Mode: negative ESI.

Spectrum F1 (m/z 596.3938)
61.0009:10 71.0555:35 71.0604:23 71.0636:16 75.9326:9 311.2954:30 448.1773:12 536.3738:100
LPC 20:0, C28H58NO7P, [M+HCOO]-; lysophosphatidylcholine by its class-specific fragments. RT = 7.2 min Energy setting: 21.5.
Peak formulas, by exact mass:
- 311.2954 C20H39O2-

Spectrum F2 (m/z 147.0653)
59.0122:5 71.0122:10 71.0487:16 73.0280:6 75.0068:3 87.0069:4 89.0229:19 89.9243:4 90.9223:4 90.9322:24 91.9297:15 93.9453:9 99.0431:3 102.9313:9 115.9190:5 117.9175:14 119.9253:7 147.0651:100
Unknown. RT = 1.0 min Energy setting: 21.5.

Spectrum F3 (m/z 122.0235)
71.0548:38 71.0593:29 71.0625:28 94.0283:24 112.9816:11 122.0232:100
Unassigned. RT = 4.5 min Energy setting: 21.5.

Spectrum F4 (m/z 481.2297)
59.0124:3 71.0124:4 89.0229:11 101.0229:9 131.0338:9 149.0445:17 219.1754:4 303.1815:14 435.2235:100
Ion formula C21H37O12-; adduct and structure open. Class: Fatty Acyls. (p = 1.00). RT = 1.0 min Energy setting: 21.5.
Peak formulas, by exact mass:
- 435.2235 C20H35O10- (CH2O2 lost)
- 303.1815 C15H27O6- (C6H10O6 lost)

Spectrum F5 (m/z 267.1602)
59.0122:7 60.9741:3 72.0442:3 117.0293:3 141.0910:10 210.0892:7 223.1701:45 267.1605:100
Ion formula C15H23O4-; adduct and structure open. (p = 1.00). RT = 1.7 min Energy setting: 21.5.
Peak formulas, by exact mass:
- 267.1605 C15H23O4- precursor
- 223.1701 C14H23O2- (CO2 lost)
- 210.0892 C11H14O4-•

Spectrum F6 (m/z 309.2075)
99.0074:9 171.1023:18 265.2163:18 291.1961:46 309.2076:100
Ion C18H29O4-, likely [M-H]- of C18H30O4; structure open. (p = 0.94). RT = 2.1 min Energy setting: 21.5.
Peak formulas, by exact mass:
- 309.2076 C18H29O4- precursor
- 291.1961 C18H27O3- (H2O lost)
- 265.2163 C17H29O2- (CO2 lost)
- 171.1023 C9H15O3- (C9H14O lost)

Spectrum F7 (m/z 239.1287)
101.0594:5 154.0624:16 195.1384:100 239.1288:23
Ion C13H19O4-, likely [M-H]- of C13H20O4; structure open. (p = 0.98). RT = 1.3 min Energy setting: 21.5.
Chance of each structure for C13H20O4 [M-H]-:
- CC(C)CC(=O)C1=C(O)C(CC(C)C)OC1=O (0.07)
- CC(C)(C)C(=O)C1(O)OC(=O)C=C1C(C)(C)C (in silico) (0.07)
- none of these (0.86)
Peak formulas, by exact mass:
- 239.1288 C13H19O4- precursor
- 195.1384 C12H19O2- (CO2 lost)

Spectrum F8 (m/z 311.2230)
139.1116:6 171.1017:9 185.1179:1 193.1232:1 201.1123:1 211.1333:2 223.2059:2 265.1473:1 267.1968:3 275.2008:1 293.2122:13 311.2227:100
Ion formula C18H31O4-; adduct and structure open. Class: Fatty Acyls. (p = 1.00). RT = 1.2 min Energy setting: 21.5.
Peak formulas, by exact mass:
- 311.2227 C18H31O4- precursor
- 293.2122 C18H29O3- (H2O lost)
- 275.2008 C18H27O2- (2 H2O lost)
- 267.1968 C16H27O3- (C2H4O lost)
- 223.2059 C15H27O- (C3H4O3 lost)
- 211.1333 C12H19O3- (C6H12O lost)
- 201.1123 C10H17O4- (C8H14 lost)
- 193.1232 C12H17O2- (C6H14O2 lost)
- 185.1179 C10H17O3- (C8H14O lost)
- 171.1017 C9H15O3- (C9H16O lost)

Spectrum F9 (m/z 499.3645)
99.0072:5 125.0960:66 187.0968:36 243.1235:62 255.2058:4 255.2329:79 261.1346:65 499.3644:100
Ion formula C28H51O7-; adduct and structure open. (p = 1.00). RT = 7.0 min Energy setting: 21.5.
Peak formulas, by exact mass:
- 499.3644 C28H51O7- precursor
- 261.1346 C12H21O6-
- 255.2329 C16H31O2-
- 243.1235 C12H19O5-
- 187.0968 C9H15O4-

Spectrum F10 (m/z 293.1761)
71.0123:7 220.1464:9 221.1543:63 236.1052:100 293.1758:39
Ion formula C17H25O4-; adduct and structure open. (p = 1.00). RT = 1.3 min Energy setting: 21.5.
Peak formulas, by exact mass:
- 293.1758 C17H25O4- precursor
- 236.1052 C13H16O4-•
- 221.1543 C14H21O2- (C3H4O2 lost)

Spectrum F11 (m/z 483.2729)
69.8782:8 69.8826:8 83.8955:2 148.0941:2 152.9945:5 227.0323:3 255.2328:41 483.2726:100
Level 3: LPG 16:0 | C22H45O9P | [M-H]-. RT = 2.9 min Energy setting: 21.5.
Peak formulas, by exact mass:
- 483.2726 C22H44O9P- precursor
- 255.2328 C16H31O2-
- 227.0323 C6H12O7P-

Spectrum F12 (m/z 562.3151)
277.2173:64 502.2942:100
[M+HCOO]- of LPC 18:3, C26H48NO7P (rule-based lipid annotation). RT = 1.8 min Energy setting: 21.5.
Peak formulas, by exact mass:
- 502.2942 C25H45NO7P- (C2H4O2 lost)
- 277.2173 C18H29O2-

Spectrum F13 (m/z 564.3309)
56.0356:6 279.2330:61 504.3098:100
Level 3: LPC 18:2 | C26H50NO7P | [M+HCOO]-. RT = 2.2 min Energy setting: 21.5.
Peak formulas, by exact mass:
- 504.3098 C25H47NO7P- (C2H4O2 lost)
- 279.2330 C18H31O2-

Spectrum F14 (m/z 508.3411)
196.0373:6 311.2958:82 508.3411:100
lysophosphatidylethanolamine; LPE 20:0; C25H52NO7P; [M-H]-. Branching and the place of the chain on the backbone are not determined. RT = 7.3 min Energy setting: 21.5.
Peak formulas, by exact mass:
- 508.3411 C25H51NO7P- precursor
- 311.2958 C20H39O2- (C5H12NO5P lost)
- 196.0373 C5H11NO5P-

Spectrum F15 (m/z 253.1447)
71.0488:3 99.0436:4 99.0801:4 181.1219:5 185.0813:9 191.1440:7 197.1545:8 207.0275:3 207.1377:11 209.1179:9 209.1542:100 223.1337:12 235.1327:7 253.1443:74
Ion formula C14H21O4-; adduct and structure open. (p = 1.00). RT = 1.1 min Energy setting: 21.5.
Peak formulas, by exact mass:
- 253.1443 C14H21O4- precursor
- 223.1337 C13H19O3- (CH2O lost)
- 209.1542 C13H21O2- (CO2 lost)
- 209.1179 C12H17O3- (C2H4O lost)
- 197.1545 C12H21O2- (C2O2 lost)
- 191.1440 C13H19O- (CH2O3 lost)
- 185.0813 C9H13O4- (C5H8 lost)

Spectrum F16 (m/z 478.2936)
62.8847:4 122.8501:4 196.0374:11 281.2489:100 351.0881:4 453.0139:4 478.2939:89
Level 3: LPE 18:1 | C23H46NO7P | [M-H]-. RT = 3.4 min Energy setting: 21.5.
Peak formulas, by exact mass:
- 478.2939 C23H45NO7P- precursor
- 281.2489 C18H33O2- (C5H12NO5P lost)
- 196.0374 C5H11NO5P-

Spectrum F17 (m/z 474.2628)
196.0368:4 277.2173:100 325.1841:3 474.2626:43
Fragments are those of a lysophosphatidylethanolamine. Mass fits LPE 18:3, C23H42NO7P, as [M-H]-. RT = 1.8 min Energy setting: 21.5.
Peak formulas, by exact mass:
- 474.2626 C23H41NO7P- precursor
- 277.2173 C18H29O2- (C5H12NO5P lost)

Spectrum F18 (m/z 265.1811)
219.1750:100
Ion formula C16H25O3-; adduct and structure open. (p = 0.99). RT = 3.6 min Energy setting: 21.5.
Peak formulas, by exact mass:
- 219.1750 C15H23O- (CH2O2 lost)

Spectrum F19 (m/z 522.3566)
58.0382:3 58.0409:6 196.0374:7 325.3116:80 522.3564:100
LPE 21:0, C26H54NO7P, [M-H]-; lysophosphatidylethanolamine by its class-specific fragments. RT = 8.4 min Energy setting: 21.5.
Peak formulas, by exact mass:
- 522.3564 C26H53NO7P- precursor
- 325.3116 C21H41O2- (C5H12NO5P lost)
- 196.0374 C5H11NO5P-

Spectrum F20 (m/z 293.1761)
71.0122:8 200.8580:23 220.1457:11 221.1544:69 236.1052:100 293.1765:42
Ion C17H25O4-, likely [M-H]- of C17H26O4; structure open. (p = 0.98). RT = 2.6 min Energy setting: 21.5.
Chance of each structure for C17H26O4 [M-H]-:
- CC(C)(C)C1=CC(O)(CCC(=O)O)C=C(C(C)(C)C)C1=O (0.36)
- CCOC(=O)C1=CC(O)(C(C)(C)C)C(=O)C(C(C)(C)C)=C1 (0.04)
- (3,5-ditert-butyl-4-hydroxyphenyl) 3-hydroxypropanoate, CC(C)(C)c1cc(OC(=O)CCO)cc(C(C)(C)C)c1O (0.04)
- none of these (0.56)
Peak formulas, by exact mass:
- 293.1765 C17H25O4- precursor
- 236.1052 C13H16O4-•
- 221.1544 C14H21O2- (C3H4O2 lost)

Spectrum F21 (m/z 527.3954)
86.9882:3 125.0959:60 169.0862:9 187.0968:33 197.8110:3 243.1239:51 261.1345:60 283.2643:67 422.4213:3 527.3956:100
Ion formula C30H55O7-; adduct and structure open. Class: Glycerolipids. (p = 1.00). RT = 9.0 min Energy setting: 21.5.
Peak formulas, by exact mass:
- 527.3956 C30H55O7- precursor
- 283.2643 C18H35O2-
- 261.1345 C12H21O6-
- 243.1239 C12H19O5-
- 187.0968 C9H15O4-
- 169.0862 C9H13O3-

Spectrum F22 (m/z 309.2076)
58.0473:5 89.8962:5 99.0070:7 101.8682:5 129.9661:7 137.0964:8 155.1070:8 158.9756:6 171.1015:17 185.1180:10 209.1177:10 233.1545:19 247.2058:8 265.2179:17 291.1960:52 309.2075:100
Ion C18H29O4-, likely [M-H]- of C18H30O4; structure open. Class: Fatty Acyls. (p = 0.93). RT = 1.7 min Energy setting: 21.5.
Peak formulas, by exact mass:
- 309.2075 C18H29O4- precursor
- 291.1960 C18H27O3- (H2O lost)
- 265.2179 C17H29O2- (CO2 lost)
- 247.2058 C17H27O- (CH2O3 lost)
- 233.1545 C15H21O2- (C3H8O2 lost)
- 209.1177 C12H17O3- (C6H12O lost)
- 185.1180 C10H17O3- (C8H12O lost)
- 155.1070 C9H15O2- (C9H14O2 lost)
- 137.0964 C9H13O- (C9H16O3 lost)

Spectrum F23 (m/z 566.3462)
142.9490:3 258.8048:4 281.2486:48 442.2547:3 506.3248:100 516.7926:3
Lipid: LPC 18:1 (C26H52NO7P, [M+HCOO]-). RT = 3.0 min Energy setting: 21.5.
Peak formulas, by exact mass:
- 506.3248 C25H49NO7P- (C2H4O2 lost)
- 281.2486 C18H33O2-

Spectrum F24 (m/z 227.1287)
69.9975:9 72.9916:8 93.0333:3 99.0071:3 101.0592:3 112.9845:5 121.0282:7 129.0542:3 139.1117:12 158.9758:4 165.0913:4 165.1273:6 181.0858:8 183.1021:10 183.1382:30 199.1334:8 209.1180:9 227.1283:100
Ion C12H19O4-, likely [M-H]- of C12H20O4; structure open. (p = 0.94). RT = 1.1 min Energy setting: 21.5.
Peak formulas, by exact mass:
- 227.1283 C12H19O4- precursor
- 209.1180 C12H17O3- (H2O lost)
- 199.1334 C11H19O3- (CO lost)
- 183.1382 C11H19O2- (CO2 lost)
- 183.1021 C10H15O3- (C2H4O lost)
- 165.0913 C10H13O2- (C2H6O2 lost)

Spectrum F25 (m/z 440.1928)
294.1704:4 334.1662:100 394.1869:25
Ion formula C21H30NO9-; adduct and structure open. (p = 1.00). RT = 1.6 min Energy setting: 21.5.
Peak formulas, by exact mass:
- 394.1869 C20H28NO7- (CH2O2 lost)
- 334.1662 C18H24NO5- (C3H6O4 lost)

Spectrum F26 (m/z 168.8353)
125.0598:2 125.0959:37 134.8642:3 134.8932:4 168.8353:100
No confident match or formula. RT = 1.2 min Energy setting: 21.5.

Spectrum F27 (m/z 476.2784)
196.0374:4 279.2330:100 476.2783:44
Ion C23H43NO7P-, likely [M-H]- of C23H44NO7P; structure open. Class: Glycerophospholipids. (p = 1.00). RT = 2.3 min Energy setting: 21.5.
Peak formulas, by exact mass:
- 476.2783 C23H43NO7P- precursor
- 279.2330 C18H31O2- (C5H12NO5P lost)
- 196.0374 C5H11NO5P-

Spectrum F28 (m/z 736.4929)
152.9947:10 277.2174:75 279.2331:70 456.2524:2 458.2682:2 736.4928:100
Ion C41H71NO8P-, likely [M-H]- of C41H72NO8P; structure open. Class: Glycerophospholipids. (p = 0.99). RT = 9.4 min Energy setting: 21.5.
Peak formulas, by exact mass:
- 736.4928 C41H71NO8P- precursor
- 279.2331 C18H31O2-
- 277.2174 C18H29O2-

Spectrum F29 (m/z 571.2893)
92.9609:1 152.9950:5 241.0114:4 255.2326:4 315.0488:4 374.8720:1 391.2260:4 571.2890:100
[M-H]- of LPI 16:0, C25H49O12P (rule-based lipid annotation). RT = 2.5 min Energy setting: 21.5.
Peak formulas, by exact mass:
- 571.2890 C25H48O12P- precursor
- 391.2260 C19H36O6P- (C6H12O6 lost)
- 315.0488 C9H16O10P-
- 255.2326 C16H31O2-
- 241.0114 C6H10O8P-
- 152.9950 C3H6O5P-

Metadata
Species: Solanum lycopersicum
Instrument: Thermo Q Exactive Plus Orbitrap
Sample metadata: strain: Moneymaker; treatment: control (no waterlogging); method: C30 reversed phase, negative mode; extract: isopropanol/chloroform/methanol lipid extraction; material: roots
Project: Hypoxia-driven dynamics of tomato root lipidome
